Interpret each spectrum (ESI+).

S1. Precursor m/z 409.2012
69.0706 18 C5H9+, 83.0861 2, 267.1741 1,
323.1274 100 C20H19O4+, 324.1309 5, 335.1273 58 C21H19O4+,
336.1310 3, 349.1431 16 C22H21O4+, 363.3042 1,
365.2834 2, 373.1800 1, 381.3147 2,
390.1777 1, 391.1898 96 C25H27O4+, 391.2992 6,
392.1933 6
Best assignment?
The ion is C25H29O5+. RT 61.5 min.

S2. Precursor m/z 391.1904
57.0707 1 C4H9+, 69.0706 3 C5H9+, 71.0862 4 C5H11+,
149.0233 13 C8H5O3+, 167.0338 2 C8H7O4+, 311.2944 1,
323.1274 12 C20H19O4+, 324.1310 1, 335.1273 31 C21H19O4+,
336.1310 2, 348.1317 1, 349.1431 7 C22H21O4+,
350.1463 1, 372.1675 2, 373.1811 1,
391.1898 100 C25H27O4+ precursor
Which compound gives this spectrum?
Tentative composition C25H27O4+. RT 62.1 min.

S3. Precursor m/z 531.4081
57.0707 10, 69.0706 4, 71.0862 17 C5H11+,
73.0291 16 C3H5O2+, 77.0063 2 C2H5OS+, 83.0861 5 C6H11+,
85.1018 15 C6H13+, 97.1016 9 C7H13+, 99.1172 2 C7H15+,
105.0008 100 C3H5O2S+, 111.1171 7 C8H15+, 123.0112 10 C3H7O3S+,
273.1884 2 C15H29O2S+, 345.2094 9 C18H33O4S+
Identity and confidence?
Level 3: C30H58O5S | [M+H]+ | C(=O)(CCSCCC(=O)OCCCCCCCCCCCC)OCCCCCCC(O)CCCCC or isomer Chain, branch and double-bond positions are not determined. Compound class: Organic acids and derivatives > Carboxylic acids and derivatives. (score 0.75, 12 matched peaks). RT 62.4 min.

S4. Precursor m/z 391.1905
57.0703 1, 69.0702 2 C5H9+, 71.0858 2 C5H11+,
149.0234 9 C8H5O3+, 167.0339 1, 311.2946 1,
323.1276 12 C20H19O4+, 324.1310 1, 334.1159 1,
335.1275 32 C21H19O4+, 336.1311 2, 348.1315 1,
349.1434 8 C22H21O4+, 362.1471 1, 363.1594 1,
372.1674 2, 391.1901 100 C25H27O4+ precursor
What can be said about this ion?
Ion C25H27O4+, likely [M+H]+ of C25H26O4; structure open. Class: Isoflavonoids. RT 61.8 min.

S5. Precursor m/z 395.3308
57.0707 12 C4H9+, 67.0550 4 C5H7+, 69.0706 100 C5H9+,
81.0705 5 C6H9+, 83.0861 39 C6H11+, 95.0860 5 C7H11+,
107.0859 3, 109.1015 6 C8H13+, 121.1014 3,
123.1170 3, 125.1327 30 C9H17+, 185.1325 5 C14H17+,
197.1324 4 C15H17+, 199.1481 9 C15H19+, 209.1324 3,
211.1481 10 C16H19+, 213.1637 8 C16H21+, 217.1587 3,
223.1479 4, 225.1638 4, 229.1586 5 C16H21O+,
231.1741 4, 237.1638 4, 241.1586 2,
251.1793 23 C19H23+, 253.1949 17 C19H25+, 269.1899 14 C19H25O+,
271.2056 8 C19H27O+, 293.2262 13 C22H29+, 307.2419 9 C23H31+,
311.2368 15 C22H31O+, 325.2523 5 C23H33O+, 335.2731 3,
377.3202 25 C28H41+, 378.3235 3, 395.3308 38 C28H43O+ precursor
Best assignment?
The ion is C28H43O+. Class: Steroids and steroid derivatives. RT 62.3 min.
Possible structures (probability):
- CC(C)C(C)C=CC(C)C1CC=C2C3=C(CCC21C)C1(C)CCC(O)CC1=CC3 as [M+H]+, p=0.14
- Cerevisterol, CC(C)C(C)C=CC(C)C1CCC2C3=CC(O)C4(O)CC(O)CCC4(C)C3CCC21C as [M+H-2H2O]+, p=0.05
- Ergosta-4,6,8,22E-tetraen-11beta-OL, CC(C)C(C)C=CC(C)C1CCC2C3=C(C(O)CC21C)C1(C)CCCC=C1C=C3 as [M+H]+, p=0.04
- 5,6-Epoxyergosterol, CC(C)C(C)C=CC(C)C1CCC2C3=CC4OC45CC(O)CCC5(C)C3CCC21C as [M+H-H2O]+, p=0.03
- something else, p=0.74

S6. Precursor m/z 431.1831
69.0706 10 C5H9+, 71.0863 2, 81.0704 1,
83.0862 6 C6H11+, 89.0602 1, 95.0861 3,
109.1014 2, 121.1014 2, 123.1170 4 C9H15+,
125.0961 1, 125.1325 5 C9H17+, 135.0808 2,
135.1169 2, 147.1169 2, 151.1483 4 C11H19+,
158.9642 1, 163.1482 3, 171.0140 5,
177.1639 2, 185.1172 2, 205.1950 17,
235.1695 2, 267.2383 1, 309.2790 6,
311.2942 6, 333.1092 2, 340.8190 1,
344.1021 2, 362.1123 100 C20H19NaO5+•, 363.1182 17,
368.3021 2, 394.3186 2, 401.1726 1,
412.3279 5, 413.3407 16, 431.1825 7 C25H28NaO5+ precursor
What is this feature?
Ion C25H28NaO5+, likely [M+Na]+ of C25H28O5; structure open. RT 61.4 min.
Possible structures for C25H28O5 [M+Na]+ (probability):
- Emericellin, CC(C)=CCOc1c(C)cc2oc3c(CC=C(C)C)ccc(O)c3c(=O)c2c1CO, p=0.09
- Tenellone D, CC(C)=CCOc1cc(C)cc(C(=O)c2c(CC=C(C)C)ccc(O)c2C=O)c1O, p=0.09
- Tenellone M, CC(C)=CCOc1cc(C)c2c(c1O)C(=O)c1c(CC=C(C)C)ccc(O)c1CO2, p=0.07
- Isoemericellin, CC(C)=CCOc1c(C)cc2oc3ccc(CC=C(C)C)c(O)c3c(=O)c2c1CO, p=0.07
- CC(C)=CCC12CC=C(C)COc3cccc(CO)c3C(O)=C(C(=O)C=C1C)C2=O, p=0.03
- something else, p=0.65

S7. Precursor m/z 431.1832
69.0706 5 C5H9+, 71.0862 1, 85.1018 1,
87.0448 1, 95.0861 2, 98.9845 1,
109.1015 1, 112.8575 1, 117.0695 1,
119.8408 1, 125.1332 1, 132.9047 1,
158.9641 2, 164.8611 1, 171.0139 6,
179.1176 1, 183.0331 1, 205.1950 1,
226.9515 2, 230.1252 1, 281.0095 1,
284.2460 2, 307.2639 2, 310.2825 1,
311.2945 7, 324.7150 1, 333.1088 2,
344.1017 5, 362.1123 100 C20H19NaO5+•, 363.1186 16,
412.3290 1, 413.3398 2, 431.1837 8 C25H28NaO5+ precursor
What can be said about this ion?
Ion C25H28NaO5+, likely [M+Na]+ of C25H28O5; structure open. RT 62.0 min.
Possible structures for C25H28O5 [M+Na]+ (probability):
- Emericellin, CC(C)=CCOc1c(C)cc2oc3c(CC=C(C)C)ccc(O)c3c(=O)c2c1CO, p=0.09
- Tenellone D, CC(C)=CCOc1cc(C)cc(C(=O)c2c(CC=C(C)C)ccc(O)c2C=O)c1O, p=0.09
- Tenellone M, CC(C)=CCOc1cc(C)c2c(c1O)C(=O)c1c(CC=C(C)C)ccc(O)c1CO2, p=0.07
- Isoemericellin, CC(C)=CCOc1c(C)cc2oc3ccc(CC=C(C)C)c(O)c3c(=O)c2c1CO, p=0.07
- CC(C)=CCC12CC=C(C)COc3cccc(CO)c3C(O)=C(C(=O)C=C1C)C2=O, p=0.03
- something else, p=0.65

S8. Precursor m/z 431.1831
57.0708 1, 69.0706 8 C5H9+, 83.0861 2,
84.0896 1, 89.0608 1, 91.0579 2,
98.9847 2, 109.1015 2, 113.1377 1,
123.1172 2, 133.1012 1, 135.1166 1,
158.9641 1, 171.0142 4, 205.1951 5,
219.1480 1, 226.9520 2, 235.9298 1,
249.1845 2, 302.9546 1, 309.2790 2,
311.2941 6, 333.1100 2, 344.1020 2,
359.0281 1, 360.0287 5, 361.0261 5,
362.1123 100 C20H19NaO5+•, 363.1186 17, 412.3297 2,
413.3421 4, 426.8902 1, 431.1824 7 C25H28NaO5+ precursor
What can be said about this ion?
Ion C25H28NaO5+, likely [M+Na]+ of C25H28O5; structure open. RT 61.7 min.
Possible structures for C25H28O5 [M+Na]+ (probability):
- Emericellin, CC(C)=CCOc1c(C)cc2oc3c(CC=C(C)C)ccc(O)c3c(=O)c2c1CO, p=0.09
- Tenellone D, CC(C)=CCOc1cc(C)cc(C(=O)c2c(CC=C(C)C)ccc(O)c2C=O)c1O, p=0.09
- Tenellone M, CC(C)=CCOc1cc(C)c2c(c1O)C(=O)c1c(CC=C(C)C)ccc(O)c1CO2, p=0.07
- Isoemericellin, CC(C)=CCOc1c(C)cc2oc3ccc(CC=C(C)C)c(O)c3c(=O)c2c1CO, p=0.07
- CC(C)=CCC12CC=C(C)COc3cccc(CO)c3C(O)=C(C(=O)C=C1C)C2=O, p=0.03
- something else, p=0.65

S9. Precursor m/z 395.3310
57.0707 16 C4H9+, 67.0550 5 C5H7+, 69.0706 100 C5H9+,
71.0863 4, 81.0704 7 C6H9+, 83.0861 42 C6H11+,
95.0860 6 C7H11+, 97.1017 7 C7H13+, 107.0858 2,
109.1015 9 C8H13+, 111.1171 4 C8H15+, 121.1013 4 C9H13+,
123.1170 6 C9H15+, 125.1326 30 C9H17+, 157.1012 4,
197.1326 5 C15H17+, 199.1483 9 C15H19+, 211.1479 9 C16H19+,
213.1632 8, 229.1584 4, 231.1744 4,
251.1792 22 C19H23+, 252.1833 6, 253.1949 18 C19H25+,
269.1900 14 C19H25O+, 271.0597 23, 271.2059 8 C19H27O+,
279.2108 4, 293.2260 13 C22H29+, 307.2417 10 C23H31+,
311.2367 16 C22H31O+, 325.2522 4, 339.1224 16,
376.3081 11, 377.3201 27 C28H41+, 395.3315 33 C28H43O+ precursor
Annotation?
The ion is C28H43O+. RT 62.0 min.

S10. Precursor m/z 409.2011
69.0706 17 C5H9+, 83.0861 1, 267.1739 1,
285.1848 1, 323.1274 100 C20H19O4+, 324.1309 10,
325.1327 1, 335.1274 54 C21H19O4+, 336.1311 3,
349.1431 16 C22H21O4+, 363.1590 1, 373.1801 1,
381.3147 1, 391.1899 97 C25H27O4+, 391.2995 3,
392.1935 6
What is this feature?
The ion is C25H29O5+. RT 61.7 min.

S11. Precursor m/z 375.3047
57.0707 1 C4H9+, 69.0706 10 C5H9+, 81.0705 1 C6H9+,
83.0861 4 C6H11+, 95.0858 1 C7H11+, 97.1015 1,
109.1016 1 C8H13+, 125.1326 1 C9H17+, 157.1011 4 C12H13+,
195.1169 1 C15H15+, 197.1324 1 C15H17+, 209.1326 2 C16H17+,
211.1481 1 C16H19+, 221.1322 1 C17H17+, 223.1478 3 C17H19+,
225.1634 1, 235.1479 1 C18H19+, 249.1636 17 C19H21+,
250.1715 6 C19H22+•, 251.1793 11 C19H23+, 263.1790 1 C20H23+,
277.1952 1 C21H25+, 291.2103 2 C22H27+, 305.2260 1 C23H29+,
375.3042 100 C28H39+ precursor
Annotation?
The ion is C28H39+. RT 61.6 min.

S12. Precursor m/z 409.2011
69.0706 17 C5H9+, 83.0862 2, 267.1743 1,
285.1847 1, 323.1276 100 C20H19O4+, 324.1310 13,
325.1335 1, 335.1275 56 C21H19O4+, 336.1310 3,
349.1433 16 C22H21O4+, 350.1468 1, 363.1592 1,
373.1800 1, 381.3151 1, 391.1901 99 C25H27O4+,
391.2989 4, 392.1937 7
Annotation?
The ion is C25H29O5+. RT 62.0 min.

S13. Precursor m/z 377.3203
57.0707 2 C4H9+, 67.0550 1 C5H7+, 69.0706 14 C5H9+,
81.0705 2 C6H9+, 83.0861 5 C6H11+, 95.0859 1 C7H11+,
97.1016 1 C7H13+, 107.0858 1 C8H11+, 109.1015 2 C8H13+,
111.1170 1 C8H15+, 121.1015 1 C9H13+, 123.1170 1 C9H15+,
125.1326 3 C9H17+, 135.1168 1 C10H15+, 149.1325 1 C11H17+,
155.0855 2 C12H11+, 157.1012 10 C12H13+, 159.1168 13 C12H15+,
171.1168 5 C13H15+, 173.1325 1 C13H17+, 183.1168 2 C14H15+,
185.1324 1 C14H17+, 197.1324 2 C15H17+, 199.1480 2 C15H19+,
209.1324 1 C16H17+, 211.1482 2 C16H19+, 213.1638 1 C16H21+,
223.1480 1 C17H19+, 225.1638 1 C17H21+, 251.1793 6 C19H23+,
252.1872 2 C19H24+•, 253.1949 6 C19H25+, 293.2263 3 C22H29+,
297.2574 1 C22H33+, 307.2424 1 C23H31+, 377.3199 100 C28H41+ precursor
Annotation?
The ion is C28H41+. RT 62.4 min.
Possible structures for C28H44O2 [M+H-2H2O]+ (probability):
- CC1=C(C=CC2=CCCC3(C)C2CCC3C(C)C=CC(C)C(C)C)CC(O)CC1O, p=0.06
- CC(C)C(C)C=CC(C)C1CCC2C3=C(CCC21C)C1(C)CCC(O)CC1(O)C=C3 (in silico), p=0.05
- something else, p=0.89

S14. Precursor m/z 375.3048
57.0706 1 C4H9+, 69.0706 8 C5H9+, 81.0704 1 C6H9+,
83.0861 3 C6H11+, 95.0862 1 C7H11+, 97.1012 1 C7H13+,
109.1014 1 C8H13+, 120.0446 1, 123.1168 1 C9H15+,
125.1324 1 C9H17+, 157.1012 3 C12H13+, 195.1169 1 C15H15+,
197.1325 1 C15H17+, 209.1326 2 C16H17+, 211.1480 1 C16H19+,
221.1326 1 C17H17+, 223.1480 3 C17H19+, 225.1641 1 C17H21+,
235.1479 1 C18H19+, 249.1638 16 C19H21+, 250.1716 7 C19H22+•,
251.1794 12 C19H23+, 252.1831 1, 263.1791 1 C20H23+,
277.1952 2 C21H25+, 291.2108 1 C22H27+, 305.2266 1 C23H29+,
312.2978 1, 335.1254 2, 343.2843 1,
375.3045 100 C28H39+ precursor
What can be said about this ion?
The ion is C28H39+. RT 61.8 min.

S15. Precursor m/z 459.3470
57.0707 7 C4H9+, 69.0706 41 C5H9+, 81.0705 5 C6H9+,
83.0861 17 C6H11+, 89.0603 4, 95.0860 4 C7H11+,
107.0857 4, 109.1015 4 C8H13+, 123.1170 4,
125.1327 14 C9H17+, 133.1012 19 C10H13+, 145.1012 5 C11H13+,
147.1167 6 C11H15+, 159.1168 4, 175.1118 6 C12H15O+,
187.1481 5 C14H19+, 205.1227 5 C13H17O2+, 207.1380 27 C13H19O2+,
239.1794 8 C18H23+, 257.1899 7 C18H25O+, 257.2262 6 C19H29+,
261.1851 7 C17H25O2+, 285.1845 9 C19H25O2+, 303.1950 4,
309.2785 100 C20H37O2+, 310.2825 4, 311.2939 5 C20H39O2+,
331.2621 6, 363.3049 5 C27H39+, 381.3151 12 C27H41O+,
385.3099 7 C26H41O2+, 391.2998 4, 409.3103 13 C28H41O2+,
427.3207 11 C28H43O3+, 441.3358 6 C29H45O3+, 459.3453 4 C29H47O4+ precursor
Annotation?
The ion is C29H47O4+. RT 61.5 min.

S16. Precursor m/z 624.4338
59.0500 17 C3H7O+, 72.0815 74 C4H10N+, 86.0969 48 C5H12N+,
89.0604 16, 97.1019 5 C7H13+, 103.0393 6 C4H7O3+,
117.0912 5 C6H13O2+, 133.0859 9, 161.0922 18 C6H13N2O3+,
185.1283 25 C9H17N2O2+, 213.1597 9 C11H21N2O2+, 252.1589 5,
252.1951 8, 270.2060 5, 274.1756 10 C12H24N3O4+,
279.7127 5, 284.1971 5 C14H26N3O3+, 297.2787 8 C19H37O2+,
311.2945 97 C20H39O2+, 323.2698 15 C19H35N2O2+, 327.2892 22 C20H39O3+,
337.2734 8, 342.0687 6, 351.2640 100,
352.2691 5, 369.2747 37 C20H37N2O4+, 412.2777 6 C16H38N5O7+,
440.3136 5 C23H42N3O5+, 464.3477 33, 466.3269 6,
480.3448 7 C26H46N3O5+, 482.3586 26, 483.3542 5 C25H47N4O5+,
511.3479 6 C26H47N4O6+, 551.4152 6, 589.5159 6
Best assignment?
Ion C32H58N5O7+, likely [M+H]+ of C32H57N5O7; structure open. RT 61.6 min.
Possible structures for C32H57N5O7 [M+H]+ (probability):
- emericellamide F, CCCCCCCCC(C)C1CC(=O)NCC(=O)NC(C(C)C)C(=O)NC(CC(C)C)C(=O)NC(C)C(=O)NC(C)C(=O)O1, p=0.42
- emericellamide E, CCCCCCCCCC1OC(=O)C(C)NC(=O)C(C)NC(=O)C(CC(C)C)NC(=O)C(C(C)C)NC(=O)CNC(=O)C1C, p=0.23
- something else, p=0.35

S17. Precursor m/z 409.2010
69.0706 18 C5H9+, 83.0861 2, 132.9051 1,
267.1743 2, 284.1777 1, 285.1848 1,
323.1276 100 C20H19O4+, 324.1311 8, 335.1276 55 C21H19O4+,
336.1314 3, 349.1434 15 C22H21O4+, 350.1468 1,
373.1808 1, 391.1902 95 C25H27O4+, 391.2990 8,
392.1935 7
Identity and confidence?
Ion C25H29O5+, likely [M+H]+ of C25H28O5; structure open. RT 62.3 min.
Possible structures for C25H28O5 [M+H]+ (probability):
- C=C(C)C1COc2c(C)cc3oc4c(CCC(C)C)ccc(O)c4c(=O)c3c2C1O (in silico), p=0.07
- Emericellin, CC(C)=CCOc1c(C)cc2oc3c(CC=C(C)C)ccc(O)c3c(=O)c2c1CO, p=0.05
- something else, p=0.88

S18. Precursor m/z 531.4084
57.0707 10, 69.0706 4, 71.0863 17 C5H11+,
73.0291 16 C3H5O2+, 77.0062 3 C2H5OS+, 83.0862 5 C6H11+,
85.1018 18 C6H13+, 97.1016 10 C7H13+, 99.1173 2 C7H15+,
105.0008 100 C3H5O2S+, 111.1171 8 C8H15+, 123.0112 10 C3H7O3S+,
125.1325 2 C9H17+, 159.0108 1 C6H7O3S+, 177.0213 1 C6H9O4S+,
273.1882 4 C15H29O2S+, 345.2094 8 C18H33O4S+
What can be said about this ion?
[M+H]+ of C30H58O5S; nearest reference CCCCCCCCCCCCOC(=O)CCSCCC(=O)OCCCCCCC(O)CCCCC, or a close isomer. Chain isomers are possible. Class: Carboxylic acids and derivatives. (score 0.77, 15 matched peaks). RT 61.8 min.

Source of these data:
Organism or sample type: Aspergillus nidulans
Mass spectrometer: Q Exactive
Preparation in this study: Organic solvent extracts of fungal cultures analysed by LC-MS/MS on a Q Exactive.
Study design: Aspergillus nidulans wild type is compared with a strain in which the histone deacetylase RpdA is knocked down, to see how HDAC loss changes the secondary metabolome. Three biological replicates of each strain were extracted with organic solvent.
Genotype: wild type
Extract: organic solvent extract
Strain: FGSC A4
Title: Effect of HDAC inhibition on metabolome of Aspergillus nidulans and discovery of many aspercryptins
Tags: HDAC inhibition, natural products, Secondary Metabolites, aspercryptin, fellutamide
